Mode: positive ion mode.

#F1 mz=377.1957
{"mzs": [377.1941, 345.1693, 359.1846, 299.1637, 327.1590, 317.1747, 285.1487, 267.1378, 257.1535, 123.0806, 119.0857, 173.0956, 197.1312, 239.1428, 345.1320, 211.1122, 95.0856, 121.1012, 159.1168, 109.0647, 271.1330, 225.1273], "intensities": [100, 30, 26, 21, 18, 18, 17, 15, 15, 13, 13, 12, 12, 12, 12, 12, 12, 11, 11, 11, 11, 11], "ann": ["C21H29O6+ precursor", "C20H25O5+", "C21H27O5+", "C19H23O3+", "C20H23O4+", "C19H25O4+", "C18H21O3+", "C18H19O2+", "C17H21O2+", "C8H11O+", "C9H11+", "C12H13O+", "", "C17H19O+", "", "C15H15O+", "C7H11+", "C9H13+", "C12H15+", "C7H9O+", "C17H19O3+", "C16H17O+"]}
Annotation: Ion C21H29O6+, likely [M+H]+ of C21H28O6; structure open. Likely class: Prenol lipids. (p = 0.85). Retention time: 9.3 min.

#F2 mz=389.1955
{"mzs": [389.1941, 371.1846, 357.1697, 311.1645, 119.0856, 121.1012, 95.0857, 329.1742, 109.0649, 161.0962, 123.0804, 157.1013, 107.0857, 133.1013, 269.1536, 159.1173, 343.1911, 209.1322, 325.1795, 105.0701, 145.1014, 211.1119], "intensities": [100, 14, 12, 9, 8, 7, 7, 7, 7, 7, 7, 6, 6, 6, 6, 6, 6, 6, 6, 6, 6, 5], "ann": ["C22H29O6+ precursor", "C22H27O5+", "C21H25O5+", "C20H23O3+", "C9H11+", "C9H13+", "C7H11+", "C20H25O4+", "C7H9O+", "C11H13O+", "C8H11O+", "C12H13+", "C8H11+", "C10H13+", "C18H21O2+", "C12H15+", "C21H27O4+", "C16H17+", "C21H25O3+", "C8H9+", "C11H13+", "C15H15O+"]}
Annotation: Ion formula C22H29O6+; adduct and structure open. (p = 1.00). Retention time: 9.3 min.

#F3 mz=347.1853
{"mzs": [347.1836, 329.1747, 315.1592, 287.1639, 269.1537, 255.1379, 301.1797, 213.1275, 157.1016, 133.1013, 297.1487, 199.1114, 227.1071, 119.0853, 159.1164, 145.1012, 315.1224, 273.1480, 95.0856, 287.1276, 135.0802, 171.1165], "intensities": [100, 27, 22, 21, 16, 14, 13, 13, 12, 11, 11, 11, 11, 11, 10, 10, 10, 10, 10, 10, 10, 10], "ann": ["C20H27O5+ precursor", "C20H25O4+", "C19H23O4+", "C18H23O3+", "C18H21O2+", "C17H19O2+", "C19H25O3+", "C15H17O+", "C12H13+", "C10H13+", "C19H21O3+", "C14H15O+", "C15H15O2+", "C9H11+", "C12H15+", "C11H13+", "", "C17H21O3+", "C7H11+", "C17H19O4+", "C9H11O+", "C13H15+"]}
Annotation: Ion formula C20H27O5+; adduct and structure open. (p = 1.00). Retention time: 9.6 min.

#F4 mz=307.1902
{"mzs": [167.0704, 307.1889, 289.1802, 189.1275, 261.1852, 249.1828, 121.1013, 131.0856, 187.1121, 181.0645, 247.1694, 177.0914, 243.1748, 275.1279, 123.0804, 271.1693, 233.1165, 247.1322, 145.1014, 159.1172, 215.1072, 187.1485], "intensities": [100, 92, 70, 66, 35, 33, 32, 29, 28, 24, 24, 22, 22, 21, 21, 21, 19, 19, 19, 19, 18, 17], "ann": ["C9H11O3+", "C18H27O4+ precursor", "C18H25O3+", "C13H17O+", "C17H25O2+", "", "C9H13+", "C10H11+", "C13H15O+", "", "C16H23O2+", "C11H13O2+", "C17H23O+", "", "C8H11O+", "C18H23O2+", "C14H17O3+", "C15H19O3+", "C11H13+", "C12H15+", "", "C14H19+"]}
Annotation: Ion formula C18H27O4+; adduct and structure open. (p = 1.00). Retention time: 9.6 min.

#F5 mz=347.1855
{"mzs": [347.1837, 315.1589, 255.1384, 269.1537, 329.1747, 287.1640, 171.1170, 227.1437, 213.1270, 315.1956, 301.1796, 109.0651, 121.1014, 227.1082, 119.0859, 145.1013, 329.2109, 157.1015, 185.0963, 135.0805, 199.1126, 273.1462], "intensities": [100, 29, 17, 17, 16, 15, 14, 14, 13, 13, 13, 12, 12, 12, 12, 12, 11, 11, 11, 11, 11, 11], "ann": ["C20H27O5+ precursor", "C19H23O4+", "C17H19O2+", "C18H21O2+", "C20H25O4+", "C18H23O3+", "C13H15+", "C16H19O+", "C15H17O+", "", "C19H25O3+", "C7H9O+", "C9H13+", "", "C9H11+", "C11H13+", "", "C12H13+", "C13H13O+", "C9H11O+", "C14H15O+", ""]}
Annotation: Ion formula C20H27O5+; adduct and structure open. (p = 0.99). Retention time: 9.6 min.

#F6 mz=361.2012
{"mzs": [361.1992, 329.1748, 283.1687, 343.1899, 301.1801, 269.1534, 329.1371, 287.1638, 311.1642, 157.1013, 241.1228, 107.0856, 315.1948, 109.0648, 241.1596, 95.0856, 223.1122, 199.1116, 269.1180, 149.0965, 133.1014, 173.0962], "intensities": [100, 24, 21, 19, 18, 16, 15, 14, 14, 13, 12, 12, 12, 12, 12, 11, 11, 11, 10, 10, 10, 10], "ann": ["C21H29O5+ precursor", "C20H25O4+", "C19H23O2+", "C21H27O4+", "C19H25O3+", "C18H21O2+", "", "C18H23O3+", "C20H23O3+", "C12H13+", "C16H17O2+", "C8H11+", "C20H27O3+", "C7H9O+", "C17H21O+", "C7H11+", "", "C14H15O+", "", "C10H13O+", "C10H13+", "C12H13O+"]}
Annotation: Ion formula C21H29O5+; adduct and structure open. (p = 1.00). Retention time: 9.7 min.

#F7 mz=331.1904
{"mzs": [331.1896, 313.1798, 285.1846, 271.1687, 299.1645, 271.1369, 211.1127, 107.0857, 225.1283, 109.1013, 270.2688, 299.1275, 257.1172, 187.1126, 133.1011, 253.1581, 95.0856, 185.1329, 119.0850, 229.1232, 239.1434, 159.1170], "intensities": [100, 28, 23, 22, 18, 16, 15, 14, 13, 13, 12, 12, 12, 11, 11, 11, 11, 11, 10, 10, 10, 10], "ann": ["C20H27O4+ precursor", "C20H25O3+", "C19H25O2+", "C18H23O2+", "C19H23O3+", "", "C15H15O+", "C8H11+", "C16H17O+", "C8H13+", "", "", "C16H17O3+", "C13H15O+", "C10H13+", "C18H21O+", "C7H11+", "C14H17+", "C9H11+", "C15H17O2+", "C17H19O+", "C12H15+"]}
Annotation: Ion formula C20H27O4+; adduct and structure open. (p = 1.00). Retention time: 9.7 min.

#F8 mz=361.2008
{"mzs": [361.1991, 329.1747, 283.1690, 269.1535, 301.1795, 173.0957, 343.1889, 121.1014, 109.0646, 93.0701, 123.0801, 311.1638, 119.0853, 95.0855, 97.0649, 171.1167, 107.0856, 241.1585, 185.1328, 329.1383, 312.1253, 145.1013], "intensities": [100, 30, 21, 16, 15, 14, 14, 14, 13, 13, 13, 13, 12, 12, 12, 12, 11, 11, 11, 11, 11, 10], "ann": ["C21H29O5+ precursor", "C20H25O4+", "C19H23O2+", "C18H21O2+", "C19H25O3+", "C12H13O+", "", "C9H13+", "C7H9O+", "C7H9+", "C8H11O+", "C20H23O3+", "C9H11+", "C7H11+", "C6H9O+", "C13H15+", "C8H11+", "C17H21O+", "C14H17+", "", "", "C11H13+"]}
Annotation: Ion formula C21H29O5+; adduct and structure open. (p = 1.00). Retention time: 9.9 min.

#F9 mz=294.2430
{"mzs": [277.2162, 170.1176, 165.1275, 259.2058, 231.2108, 107.0855, 133.1012, 93.0700, 161.1326, 81.0700, 95.0856, 151.1118, 147.1168, 95.0492, 294.2440, 241.1950, 135.1168, 121.1012, 149.1326, 79.0544, 109.1012, 125.0961], "intensities": [100, 68, 54, 48, 45, 35, 32, 32, 31, 31, 30, 26, 25, 23, 22, 21, 20, 19, 18, 18, 16, 16], "ann": ["C18H29O2+", "C9H16NO2+", "C11H17O+", "C18H27O+", "C17H27+", "C8H11+", "C10H13+", "C7H9+", "C12H17+", "C6H9+", "C7H11+", "C10H15O+", "C11H15+", "C6H7O+", "C18H32NO2+ precursor", "C18H25+", "C10H15+", "C9H13+", "C11H17+", "C6H7+", "C8H13+", "C8H13O+"]}
Annotation: Ion formula C18H32NO2+; adduct and structure open. (p = 0.99). Retention time: 10.1 min.

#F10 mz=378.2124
{"mzs": [97.0649, 337.1769, 99.0442, 329.1749, 95.0855, 111.0805, 85.0649, 123.0805, 113.0598, 101.0597, 115.0753, 95.0491, 361.2008, 109.1011, 269.1531, 109.0648, 93.0699, 141.0909, 301.1796, 119.0857, 107.0852, 81.0699], "intensities": [100, 86, 86, 74, 55, 55, 53, 51, 51, 49, 35, 32, 31, 29, 27, 27, 26, 26, 24, 23, 22, 22], "ann": ["C6H9O+", "", "C5H7O2+", "", "C7H11+", "C7H11O+", "C5H9O+", "C8H11O+", "C6H9O2+", "C5H9O2+", "C6H11O2+", "C6H7O+", "", "C8H13+", "", "C7H9O+", "C7H9+", "C8H13O2+", "", "C9H11+", "C8H11+", "C6H9+"]}
Annotation: Ion formula C17H32NO8+; adduct and structure open. (p = 0.95). Retention time: 10.2 min.
Candidates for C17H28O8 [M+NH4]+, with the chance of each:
C(OCC(COCC1CO1)(COCC1CO1)COCC1CO1)C1CO1: 0.25
other: 0.75

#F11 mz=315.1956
{"mzs": [315.1948, 187.1119, 297.1849, 283.1328, 283.1692, 255.1383, 229.1954, 213.1279, 255.1756, 95.0854, 123.0806, 121.1010, 199.1124, 173.0960, 119.0857, 227.1428, 223.1131, 109.0650, 241.1221, 97.0648, 241.1582, 159.0807], "intensities": [100, 38, 30, 17, 16, 14, 14, 13, 12, 11, 10, 10, 10, 10, 10, 10, 10, 10, 10, 9, 8, 8], "ann": ["C20H27O3+ precursor", "C13H15O+", "C20H25O2+", "", "C19H23O2+", "C17H19O2+", "C17H25+", "C15H17O+", "", "C7H11+", "C8H11O+", "C9H13+", "C14H15O+", "C12H13O+", "C9H11+", "C16H19O+", "", "C7H9O+", "C16H17O2+", "C6H9O+", "C17H21O+", "C11H11O+"]}
Annotation: Ion formula C20H27O3+; adduct and structure open. (p = 1.00). Retention time: 10.2 min.
Candidates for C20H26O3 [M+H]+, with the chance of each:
4-Oxoretinoic acid, CC(C=CC1=C(C)C(=O)CCC1(C)C)=CC=CC(C)=CC(=O)O: 0.29
12-Oxograndiflorenic acid, C=C1CC23CCC4C(C)(C(=O)O)CCCC4(C)C2=CC(=O)C1C3: 0.04
other: 0.67

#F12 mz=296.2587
{"mzs": [127.1118, 279.2321, 169.1224, 109.1013, 135.1169, 81.0701, 95.0856, 296.2591, 261.2216, 153.1275, 119.0856, 123.1169, 93.0700, 107.0857, 137.0963, 121.1013, 83.0857, 243.2110, 170.1540, 133.1012, 155.1432, 149.1327], "intensities": [100, 90, 52, 39, 38, 29, 29, 25, 19, 18, 16, 12, 11, 11, 9, 9, 7, 7, 6, 6, 5, 5], "ann": ["C8H15O+", "C18H31O2+", "C10H17O2+", "C8H13+", "C10H15+", "C6H9+", "C7H11+", "C18H34NO2+ precursor", "C18H29O+", "C10H17O+", "C9H11+", "C9H15+", "C7H9+", "C8H11+", "C9H13O+", "C9H13+", "C6H11+", "C18H27+", "C10H20NO+", "C10H13+", "C10H19O+", "C11H17+"]}
Annotation: Ion formula C18H34NO2+; adduct and structure open. (p = 0.98). Retention time: 10.2 min.

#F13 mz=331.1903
{"mzs": [257.1537, 105.0336, 331.1892, 299.1638, 101.0597, 95.0856, 109.1015, 271.1695, 121.1013, 107.0854, 313.1799, 253.1592, 239.1437, 95.0493, 97.1012, 135.1168, 133.1012, 119.0857, 83.0856, 129.0548, 81.0701, 197.1328], "intensities": [100, 70, 62, 44, 13, 11, 10, 9, 9, 9, 8, 8, 7, 6, 6, 6, 6, 6, 6, 6, 6, 6], "ann": ["C17H21O2+", "C7H5O+", "C20H27O4+ precursor", "C19H23O3+", "C5H9O2+", "C7H11+", "C8H13+", "C18H23O2+", "C9H13+", "C8H11+", "C20H25O3+", "C18H21O+", "C17H19O+", "C6H7O+", "C7H13+", "C10H15+", "C10H13+", "C9H11+", "C6H11+", "C6H9O3+", "C6H9+", "C15H17+"]}
Annotation: Tentative composition C20H27O4+. (p = 0.52). Retention time: 10.3 min.

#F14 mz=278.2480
{"mzs": [97.0648, 95.0856, 115.0754, 81.0701, 261.2215, 243.2108, 109.1013, 121.1012, 135.1170, 107.0855, 125.0596, 278.2458, 93.0700, 123.1167, 123.0805, 163.1485, 177.1640, 173.1326, 147.1170, 149.1327, 79.0545, 119.0856], "intensities": [100, 89, 85, 77, 70, 41, 39, 34, 33, 32, 32, 32, 29, 29, 23, 21, 20, 19, 19, 19, 18, 16], "ann": ["C6H9O+", "C7H11+", "", "C6H9+", "C18H29O+", "C18H27+", "C8H13+", "C9H13+", "C10H15+", "C8H11+", "", "C18H32NO+ precursor", "C7H9+", "C9H15+", "C8H11O+", "C12H19+", "C13H21+", "", "C11H15+", "C11H17+", "C6H7+", "C9H11+"]}
Annotation: Ion formula C18H32NO+; adduct and structure open. (p = 0.99). Retention time: 10.4 min.

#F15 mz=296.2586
{"mzs": [261.2216, 121.1012, 243.2111, 95.0856, 81.0701, 135.1169, 177.1639, 93.0700, 107.0856, 149.0963, 233.2266, 109.1013, 79.0545, 219.2109, 145.1013, 131.0856, 163.1119, 159.1170, 133.1013, 149.1326, 173.1327, 163.1483], "intensities": [100, 85, 76, 58, 58, 56, 51, 49, 47, 32, 31, 29, 29, 27, 26, 26, 22, 21, 19, 19, 17, 16], "ann": ["C18H29O+", "C9H13+", "C18H27+", "C7H11+", "C6H9+", "C10H15+", "C13H21+", "C7H9+", "C8H11+", "C10H13O+", "C17H29+", "C8H13+", "C6H7+", "C16H27+", "C11H13+", "C10H11+", "", "C12H15+", "C10H13+", "C11H17+", "", "C12H19+"]}
Annotation: Ion formula C18H34NO2+; adduct and structure open. (p = 0.99). Retention time: 10.5 min.

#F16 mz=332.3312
{"mzs": [332.3314, 91.0543, 240.2687, 291.2296, 169.0858, 291.1933, 119.0856], "intensities": [100, 39, 25, 2, 1, 1, 1], "ann": ["C23H42N+ precursor", "C7H7+", "C16H34N+", "", "", "", ""]}
Annotation: Benzyl-dimethyl-tetradecylammonium, CCCCCCCCCCCCCC[N+](C)(C)Cc1ccccc1 or a close isomer (C23H42N, [M]+). Likely class: Benzene and substituted derivatives. (p = 0.97). Retention time: 10.6 min.
Candidates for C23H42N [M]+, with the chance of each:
Benzyl-dimethyl-tetradecylammonium, CCCCCCCCCCCCCC[N+](C)(C)Cc1ccccc1: 0.97
other: 0.03

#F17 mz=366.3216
{"mzs": [89.0599, 195.1229, 133.0860, 349.2953, 85.1014, 177.1123, 151.0967, 107.0704, 243.2319, 97.1013, 99.1169], "intensities": [100, 49, 45, 34, 17, 10, 7, 7, 3, 3, 2], "ann": ["", "C8H19O5+", "", "C19H41O5+", "C6H13+", "", "C6H15O4+", "C4H11O3+", "", "", ""]}
Annotation: Ion C19H44NO5+, likely [M+NH4]+ of C19H40O5; structure open. Likely class: Organooxygen compounds. (p = 0.99). Retention time: 10.7 min.
Candidates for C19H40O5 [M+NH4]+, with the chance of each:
2-[2-[2-(2-undecoxyethoxy)ethoxy]ethoxy]ethanol, CCCCCCCCCCCOCCOCCOCCOCCO: 0.49
other: 0.51

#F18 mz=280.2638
{"mzs": [95.0856, 81.0701, 245.2268, 109.1013, 263.2373, 83.0858, 280.2638, 97.1013, 133.1013, 123.1169, 121.1013, 147.1170, 161.1327, 119.0857, 93.0700, 135.1169, 107.0856, 149.1327, 114.0915, 105.0700, 100.0758, 175.1484], "intensities": [100, 92, 69, 68, 63, 52, 42, 39, 37, 35, 31, 29, 26, 25, 23, 23, 23, 20, 19, 18, 18, 17], "ann": ["C7H11+", "C6H9+", "C18H29+", "C8H13+", "C18H31O+", "C6H11+", "C18H34NO+ precursor", "C7H13+", "C10H13+", "C9H15+", "C9H13+", "C11H15+", "", "C9H11+", "C7H9+", "C10H15+", "C8H11+", "C11H17+", "C6H12NO+", "C8H9+", "C5H10NO+", ""]}
Annotation: Ion formula C18H34NO+; adduct and structure open. Likely class: Fatty Acyls. (p = 0.99). Retention time: 10.8 min.

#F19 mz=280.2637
{"mzs": [95.0856, 263.2372, 245.2267, 81.0701, 109.1013, 280.2638, 83.0857, 97.1013, 123.1169, 133.1013, 121.1013, 147.1169, 161.1327, 135.1169, 107.0856, 149.1326, 119.0857, 93.0700, 163.1483, 175.1484, 114.0915, 137.1326], "intensities": [100, 97, 84, 83, 70, 67, 53, 39, 39, 33, 32, 30, 25, 24, 24, 22, 22, 22, 21, 21, 19, 19], "ann": ["C7H11+", "C18H31O+", "C18H29+", "C6H9+", "C8H13+", "C18H34NO+ precursor", "C6H11+", "C7H13+", "C9H15+", "C10H13+", "C9H13+", "C11H15+", "", "C10H15+", "C8H11+", "C11H17+", "C9H11+", "C7H9+", "C12H19+", "", "C6H12NO+", "C10H17+"]}
Annotation: Ion formula C18H34NO+; adduct and structure open. Likely class: Fatty Acyls. (p = 0.99). Retention time: 10.9 min.

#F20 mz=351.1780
{"mzs": [351.1781, 293.1364, 109.1013, 235.0944, 95.0857, 123.1169, 151.0967, 151.1484, 123.0418, 89.0599, 81.0701, 179.0683, 237.1100, 191.1800, 83.0858, 152.1003, 135.1169, 121.1013, 137.1326, 149.1331, 233.1148, 193.0839], "intensities": [100, 91, 62, 29, 25, 22, 18, 17, 16, 14, 11, 10, 9, 9, 9, 8, 8, 8, 8, 7, 7, 7], "ann": ["C17H28NaO6+ precursor", "C14H22NaO5+", "C8H13+", "C11H16NaO4+", "C7H11+", "C9H15+", "C6H15O4+", "C11H19+", "C5H8NaO2+", "C4H9O2+", "C6H9+", "C8H12NaO3+", "C11H18NaO4+", "C14H23+", "C6H11+", "", "C10H15+", "C9H13+", "C10H17+", "C11H17+", "C12H18NaO3+", "C9H14NaO3+"]}
Annotation: Ion C17H28NaO6+, likely [M+Na]+ of C17H28O6; structure open. (p = 0.90). Retention time: 11.0 min.

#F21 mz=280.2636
{"mzs": [95.0856, 81.0701, 109.1013, 245.2265, 263.2369, 83.0857, 97.1012, 280.2635, 133.1011, 123.1169, 147.1168, 121.1012, 93.0700, 119.0856, 107.0855, 161.1326, 135.1169, 100.0757, 149.1326, 114.0914, 175.1482, 105.0699], "intensities": [100, 87, 65, 58, 53, 49, 37, 35, 34, 31, 27, 26, 24, 24, 21, 20, 19, 17, 17, 16, 15, 15], "ann": ["C7H11+", "C6H9+", "C8H13+", "C18H29+", "C18H31O+", "C6H11+", "C7H13+", "C18H34NO+ precursor", "C10H13+", "C9H15+", "C11H15+", "C9H13+", "C7H9+", "C9H11+", "C8H11+", "", "C10H15+", "C5H10NO+", "C11H17+", "C6H12NO+", "", "C8H9+"]}
Annotation: Ion formula C18H34NO+; adduct and structure open. Likely class: Fatty Acyls. (p = 0.99). Retention time: 11.0 min.

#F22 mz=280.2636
{"mzs": [95.0856, 81.0701, 109.1012, 245.2265, 263.2370, 83.0857, 97.1013, 280.2637, 133.1012, 123.1168, 121.1012, 147.1168, 119.0856, 93.0700, 107.0856, 161.1326, 135.1168, 105.0699, 149.1325, 114.0914, 175.1482, 100.0757], "intensities": [100, 93, 71, 64, 59, 54, 40, 38, 37, 35, 28, 28, 28, 26, 25, 24, 23, 19, 18, 17, 17, 16], "ann": ["C7H11+", "C6H9+", "C8H13+", "C18H29+", "C18H31O+", "C6H11+", "C7H13+", "C18H34NO+ precursor", "C10H13+", "C9H15+", "C9H13+", "C11H15+", "C9H11+", "C7H9+", "C8H11+", "", "C10H15+", "C8H9+", "C11H17+", "C6H12NO+", "", "C5H10NO+"]}
Annotation: Ion formula C18H34NO+; adduct and structure open. Likely class: Fatty Acyls. (p = 0.99). Retention time: 11.1 min.

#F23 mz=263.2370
{"mzs": [263.2371, 151.1117, 179.1430, 193.1587, 123.0804, 165.1276, 109.1011, 123.1164, 121.1016, 81.0703, 137.0961, 207.1746, 95.0855, 170.0888, 161.1325, 187.1481, 147.1166, 175.1477, 133.1003, 93.0700, 78.8944], "intensities": [100, 44, 30, 21, 20, 17, 15, 15, 13, 13, 12, 10, 9, 9, 8, 8, 8, 7, 7, 7, 6], "ann": ["C18H31O+ precursor", "C10H15O+", "C12H19O+", "C13H21O+", "C8H11O+", "C11H17O+", "C8H13+", "C9H15+", "C9H13+", "C6H9+", "C9H13O+", "C14H23O+", "C7H11+", "", "C12H17+", "", "C11H15+", "C13H19+", "", "C7H9+", ""]}
Annotation: Ion formula C18H31O+; adduct and structure open. (p = 0.99). Retention time: 11.2 min.
Candidates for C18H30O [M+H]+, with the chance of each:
1-nona-1,3-dienoxynona-1,3-diene, CCCCCC=CC=COC=CC=CCCCCC: 0.18
other: 0.82

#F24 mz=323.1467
{"mzs": [323.1468, 265.1049, 235.1308, 300.0626, 193.1584, 123.0417, 193.0836, 177.0892, 103.0754, 123.0804, 209.0788, 109.1013, 104.0787, 123.1169, 99.0440, 191.0684, 111.0805, 95.0857, 179.0687, 137.0579, 97.0648, 284.0304], "intensities": [100, 27, 12, 11, 7, 6, 5, 4, 4, 4, 4, 4, 3, 3, 3, 3, 2, 2, 2, 2, 2, 2], "ann": ["C15H24NaO6+ precursor", "C12H18NaO5+", "C12H20NaO3+", "", "C13H21O+", "C5H8NaO2+", "C9H14NaO3+", "C9H14NaO2+", "C5H11O2+", "C8H11O+", "C9H14NaO4+", "C8H13+", "", "C9H15+", "C5H7O2+", "C9H12NaO3+", "C7H11O+", "C7H11+", "C8H12NaO3+", "C6H10NaO2+", "C6H9O+", ""]}
Annotation: Ion C15H24NaO6+, likely [M+Na]+ of C15H24O6; structure open. (p = 0.91). Retention time: 11.2 min.

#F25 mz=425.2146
{"mzs": [237.1099, 425.2133, 123.0417, 179.0681, 195.0993, 295.1516, 193.0837, 137.0575, 181.0837, 351.1770, 177.0893, 123.0804, 253.1040, 235.1314, 253.1419, 151.0730, 121.0622, 221.1146, 209.0782, 95.0854, 150.1040, 223.0939], "intensities": [100, 93, 93, 39, 34, 32, 27, 26, 22, 17, 17, 15, 14, 13, 12, 12, 12, 12, 12, 12, 11, 11], "ann": ["C11H18NaO4+", "C20H34NaO8+ precursor", "C5H8NaO2+", "C8H12NaO3+", "C9H16NaO3+", "C14H24NaO5+", "C9H14NaO3+", "C6H10NaO2+", "C8H14NaO3+", "C17H28NaO6+", "C9H14NaO2+", "C8H11O+", "C11H18NaO5+", "C12H20NaO3+", "C12H22NaO4+", "C7H12NaO2+", "C6H10NaO+", "C11H18NaO3+", "C9H14NaO4+", "C7H11+", "C10H14O+•", "C10H16NaO4+"]}
Annotation: Ion C20H34NaO8+, likely [M+Na]+ of C20H34O8; structure open. (p = 0.92). Retention time: 11.2 min.

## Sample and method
Source given for the study: environmental samples
MS platform: Q Exactive
Preparation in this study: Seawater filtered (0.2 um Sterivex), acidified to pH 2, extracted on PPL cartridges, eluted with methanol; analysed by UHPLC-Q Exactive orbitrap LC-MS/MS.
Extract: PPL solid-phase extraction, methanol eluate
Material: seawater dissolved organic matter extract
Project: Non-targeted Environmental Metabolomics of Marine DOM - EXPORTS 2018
